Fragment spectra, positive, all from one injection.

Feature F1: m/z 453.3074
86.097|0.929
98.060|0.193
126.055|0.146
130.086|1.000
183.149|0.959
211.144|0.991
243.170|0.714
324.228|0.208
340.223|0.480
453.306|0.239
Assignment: C23H41N4O5+; most likely C23H40N4O5 as [M+H]+. No structure assigned. Class: Polypeptides. RT 321 s.
Peak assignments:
  86.097: C5H12N+
  98.060: C5H8NO+
  126.055: C6H8NO2+
  130.086: C6H12NO2+
  183.149: C10H19N2O+
  211.144: C11H19N2O2+
  243.170: C12H23N2O3+
  324.228: C17H30N3O3+
  340.223: C17H30N3O4+
  453.306: C23H41N4O5+ precursor

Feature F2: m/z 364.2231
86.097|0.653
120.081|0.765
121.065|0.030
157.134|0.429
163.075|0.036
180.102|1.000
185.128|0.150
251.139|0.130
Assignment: C19H30N3O4+; most likely C19H29N3O4 as [M+H]+. No structure assigned. RT 322 s.
Ranked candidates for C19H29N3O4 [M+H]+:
  COC(=O)C(Cc1ccccc1)NC(=O)C(C)NC(=O)C(N)CC(C)C (in silico) (0.14)
  COC(=O)C(Cc1ccccc1)NC(=O)C(CC(C)C)NC(=O)C(C)N (in silico) (0.04)
  other (0.82)
Peak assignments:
  86.097: C5H12N+
  157.134: C8H17N2O+
  180.102: C10H14NO2+
  185.128: C9H17N2O2+
  251.139: C13H19N2O3+

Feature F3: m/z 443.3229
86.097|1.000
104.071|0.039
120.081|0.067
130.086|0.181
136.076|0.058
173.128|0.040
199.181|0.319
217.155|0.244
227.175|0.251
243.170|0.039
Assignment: Level 3: related to the [M+H]+ ion of isoleucylisoleucyllysine, CCC(C)C(N)C(=O)NC(C(=O)NC(CCCCN)C(=O)O)C(C)CC, with +C4H6O (+70.0419 Da). Formula C22H42N4O5, [M+H]+. The link is tentative. RT 322 s.
Peak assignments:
  86.097: C5H12N+
  130.086: C6H12NO2+
  136.076: C8H10NO+
  199.181: C11H23N2O+
  217.155: C10H21N2O3+
  227.175: C12H23N2O2+

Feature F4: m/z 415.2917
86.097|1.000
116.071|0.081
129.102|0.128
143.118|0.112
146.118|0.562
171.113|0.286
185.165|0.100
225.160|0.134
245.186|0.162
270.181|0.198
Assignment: C20H39N4O5+; most likely C20H38N4O5 as [M+H]+. No structure assigned. RT 323 s.
Peak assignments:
  86.097: C5H12N+
  116.071: C5H10NO2+
  129.102: C6H13N2O+
  143.118: C7H15N2O+
  146.118: C7H16NO2+
  171.113: C8H15N2O2+
  185.165: C10H21N2O+
  225.160: C12H21N2O2+
  245.186: C12H25N2O3+
  270.181: C13H24N3O3+

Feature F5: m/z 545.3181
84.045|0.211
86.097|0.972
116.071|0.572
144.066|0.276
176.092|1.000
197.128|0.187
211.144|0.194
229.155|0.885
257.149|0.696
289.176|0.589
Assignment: C25H45N4O9+; most likely C25H44N4O9 as [M+H]+. No structure assigned. RT 323 s.
Peak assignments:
  84.045: C4H6NO+
  86.097: C5H12N+
  116.071: C5H10NO2+
  144.066: C6H10NO3+
  176.092: C7H14NO4+
  197.128: C10H17N2O2+
  211.144: C11H19N2O2+
  229.155: C11H21N2O3+
  257.149: C12H21N2O4+
  289.176: C13H25N2O5+

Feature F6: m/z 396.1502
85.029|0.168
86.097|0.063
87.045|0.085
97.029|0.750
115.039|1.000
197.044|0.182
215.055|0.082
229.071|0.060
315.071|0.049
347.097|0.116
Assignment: Composition C15H26NO11+; not identified further. RT 323 s.
Peak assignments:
  85.029: C4H5O2+
  87.045: C4H7O2+
  97.029: C5H5O2+
  115.039: C5H7O3+
  197.044: C9H9O5+
  215.055: C9H11O6+
  229.071: C10H13O6+
  315.071: C13H15O9+ (loss of C2H11NO2)
  347.097: C14H19O10+ (loss of CH7NO)

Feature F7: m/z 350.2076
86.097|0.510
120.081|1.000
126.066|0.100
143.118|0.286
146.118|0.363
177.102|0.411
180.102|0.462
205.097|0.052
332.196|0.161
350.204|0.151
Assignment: C18H28N3O4+; most likely C18H27N3O4 as [M+H]+. No structure assigned. RT 326 s.
Peak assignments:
  86.097: C5H12N+
  126.066: C5H8N3O+
  143.118: C7H15N2O+
  146.118: C7H16NO2+
  177.102: C10H13N2O+
  180.102: C10H14NO2+
  205.097: C11H13N2O2+
  350.204: C18H28N3O4+ precursor

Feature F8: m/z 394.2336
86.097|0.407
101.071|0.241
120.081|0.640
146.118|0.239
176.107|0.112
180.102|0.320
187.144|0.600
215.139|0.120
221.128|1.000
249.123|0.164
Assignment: C20H32N3O5+; most likely C20H31N3O5 as [M+H]+. No structure assigned. RT 326 s.
Ranked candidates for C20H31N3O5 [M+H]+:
  COC(=O)C(CC(C)C)NC(=O)C(Cc1ccccc1)NC(=O)C(N)C(C)O (in silico) (0.15)
  CCC(C)C(NC(=O)C(Cc1ccccc1)NC(=O)C(N)C(C)O)C(=O)OC (in silico) (0.06)
  other (0.79)
Peak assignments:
  86.097: C5H12N+
  101.071: C4H9N2O+
  146.118: C7H16NO2+
  176.107: C11H14NO+
  180.102: C10H14NO2+
  187.144: C9H19N2O2+
  215.139: C10H19N2O3+
  221.128: C12H17N2O2+
  249.123: C13H17N2O3+

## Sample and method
Source given for the study: Lingulodinium
MS platform: Q Exactive
Method: positive mode
Setting: coastal pier, red tide bloom
Material: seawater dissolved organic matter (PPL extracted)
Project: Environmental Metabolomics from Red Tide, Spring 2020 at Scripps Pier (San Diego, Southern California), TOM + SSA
